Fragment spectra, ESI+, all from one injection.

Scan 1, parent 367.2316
117.054 100 C5H9O3+
117.091 48 C6H13O2+
118.057 5
118.093 4
131.070 4
135.068 6
135.105 2
175.095 27 C8H15O4+
175.132 26 C9H19O3+
176.107 3
176.134 3
193.109 4
193.141 2
233.141 7
233.174 9 C12H25O4+
234.141 3
251.149 6 C11H23O6+
291.183 2
365.138 3
365.191 9
367.228 38 precursor
Assignment: Ion C17H35O8+, likely [M+H]+ of C17H34O8; structure open. Confidence 0.99. Elutes at 216 s.
Ranked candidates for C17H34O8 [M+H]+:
- 0.09 CC(CO)OCC(C)OCC(C)OCC(C)OCC(C)OCC(=O)O (in silico)
- 0.07 CC(O)COC(C)COC(C)COC(C)COC(C)COCC(=O)O (in silico)
- 0.84 something else

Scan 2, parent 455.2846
101.059 6 C5H9O2+
103.039 28 C4H7O3+
104.041 4
109.066 4
113.059 9 C6H9O2+
115.074 9
117.055 14 C5H9O3+
117.090 100 C6H13O2+
118.093 5
119.070 5 C5H11O3+
131.070 10 C6H11O3+
135.067 4
135.104 7
147.066 12 C6H11O4+
165.075 5 C6H13O5+
175.096 8 C8H15O4+
175.133 91 C9H19O3+
176.133 8
205.108 20 C9H17O5+
223.119 12 C9H19O6+
227.126 5 C12H19O4+
233.174 32 C12H25O4+
263.149 8 C12H23O6+
281.158 20 C12H25O7+
291.212 5
295.143 4
339.201 6 C15H31O8+
341.180 5 C14H29O9+
341.695 4
421.252 7
421.276 6
435.266 5
439.237 7
453.213 11
453.282 67
455.284 41 precursor
Assignment: Ion C21H43O10+, likely [M+H]+ of C21H42O10; structure open. Confidence 0.96. Elutes at 227 s.

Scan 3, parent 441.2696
87.044 15 C4H7O2+
99.045 7
103.039 83 C4H7O3+
103.075 11 C5H11O2+
104.042 9
107.071 7 C4H11O3+
115.074 8 C6H11O2+
117.090 100 C6H13O2+
118.095 9
119.093 13
133.084 20
139.075 7 C8H11O2+
147.063 20
155.106 16 C9H15O2+
163.098 20
164.101 7
175.098 17
175.133 100 C9H19O3+
176.139 12
177.111 22 C8H17O4+
191.091 26 C8H15O5+
205.141 7
209.104 34
228.131 8
233.176 31 C12H25O4+
234.183 6
235.119 8
249.131 24
267.144 43 C11H23O7+
325.184 13 C14H29O8+
409.222 8
423.234 8
425.246 6
427.262 7
439.248 19
441.264 32 precursor
Assignment: Ion C20H41O10+, likely [M+H]+ of C20H40O10; structure open. Confidence 0.95. Elutes at 211 s.

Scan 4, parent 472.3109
101.059 3
103.038 9 C4H7O3+
117.055 6 C5H9O3+
117.091 45 C6H13O2+
118.094 5
131.071 5 C6H11O3+
133.090 3
135.100 3
143.104 2
147.064 7
161.077 3
175.098 4
175.132 50 C9H19O3+
176.134 5
177.112 3
205.107 7 C9H17O5+
223.117 8 C9H19O6+
224.116 2
233.174 28 C12H25O4+
234.179 5
263.148 7
264.145 3
281.159 20 C12H25O7+
291.217 5 C15H31O5+
321.192 2
339.198 5
397.253 4
455.285 100 C21H43O10+ (loss of NH3)
456.288 25
457.290 5
470.279 2
472.312 75 precursor
Assignment: Ion C21H46NO10+, likely [M+NH4]+ of C21H42O10; structure open. Confidence 0.96. Elutes at 225 s.

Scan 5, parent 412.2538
89.059 3 C4H9O2+
99.079 5 C6H11O+
103.038 40 C4H7O3+
117.091 5 C6H13O2+
125.095 3 C8H13O+
131.069 3 C6H11O3+
133.086 7 C6H13O3+
143.071 3 C7H11O3+
143.108 6 C8H15O2+
147.066 6 C6H11O4+
147.104 3
163.095 3
165.110 2
175.130 6
187.097 3 C9H15O4+
187.129 2
191.090 15 C8H15O5+
192.089 3
203.125 2
205.142 3 C10H21O4+
231.129 2
235.118 13 C10H19O6+
251.147 3 C11H23O6+
269.155 3
279.145 12 C12H23O7+
279.182 2
297.154 29 C12H25O8+
298.159 6
337.186 18 C15H29O8+ (loss of C3H9NO)
338.191 4
395.227 56 C18H35O9+ (loss of NH3)
396.231 10
397.240 5
397.280 21
398.280 3
412.254 100 precursor
Assignment: Ion C18H38NO9+, likely [M+NH4]+ of C18H34O9; structure open. Confidence 0.94. Elutes at 215 s.

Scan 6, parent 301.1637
101.067 8
113.098 6
135.118 7 C10H15+
137.058 9 C8H9O2+
142.090 12
145.100 10 C11H13+
151.112 5 C10H15O+
155.101 7
163.111 25 C11H15O+
164.115 13
179.140 7
185.112 6
187.149 13 C14H19+
188.096 20
203.073 6
209.121 8
221.126 7
223.131 9 C13H19O3+ (loss of C2H6O3)
226.060 5
227.129 53 C12H19O4+ (loss of C3H6O2)
229.137 15
245.155 9
247.164 10
255.154 8
265.143 14 C15H21O4+ (loss of 2 H2O)
266.143 6
267.168 6
281.132 5
283.114 8
283.154 100 C15H23O5+ (loss of H2O)
283.197 11
284.160 20
285.130 7
285.166 6
299.147 51
301.162 81 precursor
Assignment: Tentative composition C15H25O6+. Another ion of the same compound would help confirm this. Confidence 0.56. Elutes at 211 s.

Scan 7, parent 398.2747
103.075 5 C5H11O2+
117.091 5 C6H13O2+
131.070 70 C6H11O3+
132.073 3
149.081 2
175.132 5 C9H19O3+
189.112 16 C9H17O4+
193.146 3
233.172 2
247.158 7
305.198 2
381.248 100 C18H37O8+ (loss of NH3)
382.252 18
398.274 8 precursor
Assignment: Ion C18H40NO8+, likely [M+NH4]+ of C18H36O8; structure open. Confidence 0.97. Elutes at 230 s.
Ranked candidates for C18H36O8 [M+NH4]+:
- 0.14 CC(O)COC(C)COC(C)COC(C)COC(C)COC(C)C(=O)O (in silico)
- 0.07 CC(O)COC(C)COC(C)COC(C)COC(C)COCCC(=O)O
- 0.07 CC(O)COC(C)COC(C)COC(C)C(=O)OC(C)COC(C)CO
- 0.72 something else

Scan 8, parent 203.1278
81.069 1 C6H9+
93.070 3 C7H9+
97.063 1
97.101 3 C7H13+
97.123 1
98.108 1
101.057 1
104.988 1
111.116 2 C8H15+ (loss of C2H4O4)
112.120 1
120.089 1
121.102 11 C9H13+ (loss of CH6O4)
122.104 2
125.052 1
131.087 1
133.103 1
134.059 1
139.113 23 C9H15O+ (loss of CH2O2 + H2O)
139.142 2
140.121 4
145.069 2
145.108 1
149.102 1
151.109 1
154.058 2
157.122 2 C9H17O2+ (loss of CH2O2)
165.084 1
167.109 3
174.070 2
174.098 1
181.077 1
185.118 6 C10H17O3+ (loss of H2O)
186.120 2
187.133 5
189.165 1
203.129 100 precursor
Assignment: Ion C10H19O4+, likely [M+H]+ of C10H18O4; structure open. Likely class: Fatty Acyls. Confidence 0.94. Elutes at 219 s.
Ranked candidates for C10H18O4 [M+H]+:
- 0.48 Sebacic acid, O=C(O)CCCCCCCCC(=O)O
- 0.52 something else

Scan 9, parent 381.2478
103.076 11 C5H11O2+
115.075 4 C6H11O2+
117.090 7 C6H13O2+
131.070 100 C6H11O3+
132.074 3
149.081 4
175.132 5 C9H19O3+
189.113 14 C9H17O4+
219.163 2
247.155 5 C12H23O5+
251.184 3
367.271 13
381.247 11 precursor
Assignment: Ion C18H37O8+, likely [M+H]+ of C18H36O8; structure open. Likely class: Organooxygen compounds. Confidence 0.97. Elutes at 235 s.
Ranked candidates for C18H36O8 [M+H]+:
- 0.15 CC(O)COC(C)COC(C)COC(C)COC(C)COC(C)C(=O)O (in silico)
- 0.09 CC(O)COC(C)COC(C)COC(C)C(=O)OC(C)COC(C)CO
- 0.04 CC(O)COC(C)COC(C)COC(C)COC(C)COCCC(=O)O
- 0.72 something else

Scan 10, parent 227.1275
91.058 1
93.070 3 C7H9+
95.085 4 C7H11+
96.089 1
105.068 1
107.049 2 C7H7O+
107.084 3 C8H11+
108.091 1
109.063 1
109.100 1 C8H13+
119.091 1
121.061 2
127.073 1
127.111 1 C8H15O+
133.102 1
135.116 11 C10H15+ (loss of C2H4O4)
136.121 1
139.113 1 C9H15O+ (loss of C3H4O3)
143.077 1
145.080 1
145.101 2 C11H13+ (loss of CH6O4)
146.104 1
149.061 2 C9H9O2+ (loss of C3H10O2)
155.086 1 C12H11+ (loss of H8O4)
162.123 1
163.111 16 C11H15O+ (loss of CH2O2 + H2O)
164.112 2
181.122 7 C11H17O2+ (loss of CH2O2)
191.108 1 C12H15O2+ (loss of 2 H2O)
191.142 1
193.119 1
209.117 7 C12H17O3+ (loss of H2O)
209.149 3
210.090 1
210.118 1
227.128 100 precursor
Assignment: Ion C12H19O4+, likely [M+H]+ of C12H18O4; structure open. Confidence 0.92. Elutes at 228 s.

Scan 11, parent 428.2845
103.038 12 C4H7O3+
103.075 2
117.054 13 C5H9O3+
117.091 37 C6H13O2+
131.071 3
133.087 2
135.098 2
161.084 3
175.133 34 C9H19O3+
176.137 4
179.092 4
219.123 5 C10H19O5+
233.175 20 C12H25O4+
234.178 4
237.134 9 C10H21O6+
277.164 4
291.216 2
295.176 6 C13H27O7+
353.216 3
411.259 100 C19H39O9+ (loss of NH3)
412.262 24
413.260 4
426.343 2
428.284 35 precursor
Assignment: Ion C19H42NO9+, likely [M+NH4]+ of C19H38O9; structure open. Confidence 0.94. Elutes at 221 s.

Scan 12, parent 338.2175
87.044 4
99.080 31 C6H11O+
101.097 9 C6H13O+
103.039 10 C4H7O3+
107.067 2
119.071 5 C5H11O3+
145.083 4
147.067 12
157.123 100 C9H17O2+
158.125 10
165.075 7 C6H13O5+
205.108 19 C9H17O5+
206.109 3
223.117 22 C9H19O6+
224.122 3
263.147 11 C12H23O6+ (loss of C3H9NO)
264.150 2
319.192 2
321.193 86 C15H29O7+ (loss of NH3)
322.197 14
338.217 34 precursor
Assignment: Ion C15H32NO7+, likely [M+NH4]+ of C15H28O7; structure open. Confidence 0.98. Elutes at 222 s.

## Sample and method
Species named by the depositors: Homo sapiens
Instrument: maXis
Preparation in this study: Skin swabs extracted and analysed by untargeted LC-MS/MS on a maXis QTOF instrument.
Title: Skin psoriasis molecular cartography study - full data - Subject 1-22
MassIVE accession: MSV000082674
